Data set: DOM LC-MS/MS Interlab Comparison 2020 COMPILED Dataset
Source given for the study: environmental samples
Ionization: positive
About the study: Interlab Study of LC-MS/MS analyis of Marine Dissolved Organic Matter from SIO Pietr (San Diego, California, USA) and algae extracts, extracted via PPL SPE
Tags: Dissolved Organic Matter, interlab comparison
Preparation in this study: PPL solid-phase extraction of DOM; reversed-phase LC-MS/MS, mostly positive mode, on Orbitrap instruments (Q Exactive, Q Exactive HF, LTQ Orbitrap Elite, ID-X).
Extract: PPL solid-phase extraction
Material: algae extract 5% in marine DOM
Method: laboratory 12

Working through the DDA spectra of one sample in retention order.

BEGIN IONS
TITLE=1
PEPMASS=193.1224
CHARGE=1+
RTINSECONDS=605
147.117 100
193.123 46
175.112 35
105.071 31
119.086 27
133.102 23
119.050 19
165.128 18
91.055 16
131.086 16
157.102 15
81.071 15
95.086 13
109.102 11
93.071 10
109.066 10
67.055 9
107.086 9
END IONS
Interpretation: Composition C12H17O2+; not identified further.
Assigned peaks: 67.055: C5H7+ loss of C7H10O2 | 81.071: C6H9+ loss of C6H8O2 | 91.055: C7H7+ loss of C5H10O2 | 93.071: C7H9+ loss of C5H8O2 | 95.086: C7H11+ loss of C5H6O2 | 105.071: C8H9+ loss of C4H8O2 | 107.086: C8H11+ loss of C4H6O2 | 109.066: C7H9O+ loss of C5H8O | 109.102: C8H13+ loss of C4H4O2 | 119.050: C8H7O+ loss of C4H10O | 119.086: C9H11+ loss of C3H6O2 | 131.086: C10H11+ loss of C2H6O2 | 147.117: C11H15+ loss of CH2O2 | 157.102: C12H13+ loss of 2 H2O | 165.128: C11H17O+ loss of CO | 175.112: C12H15O+ loss of H2O | 193.123: precursor

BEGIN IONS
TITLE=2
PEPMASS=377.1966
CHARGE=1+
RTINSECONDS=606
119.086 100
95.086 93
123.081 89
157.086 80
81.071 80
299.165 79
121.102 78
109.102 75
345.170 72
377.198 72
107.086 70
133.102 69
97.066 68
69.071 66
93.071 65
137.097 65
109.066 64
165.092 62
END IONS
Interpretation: Composition C21H29O6+; not identified further.
Assigned peaks: 69.071: C5H9+ | 81.071: C6H9+ | 93.071: C7H9+ | 95.086: C7H11+ | 97.066: C6H9O+ | 107.086: C8H11+ | 109.066: C7H9O+ | 109.102: C8H13+ | 119.086: C9H11+ | 137.097: C9H13O+ | 157.086: C8H13O3+ | 165.092: C10H13O2+ | 377.198: precursor

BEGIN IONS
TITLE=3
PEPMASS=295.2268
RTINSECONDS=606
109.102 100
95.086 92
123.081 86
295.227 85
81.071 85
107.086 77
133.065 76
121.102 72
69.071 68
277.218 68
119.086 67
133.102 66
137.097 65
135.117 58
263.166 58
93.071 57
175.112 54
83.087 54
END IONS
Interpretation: Unknown.
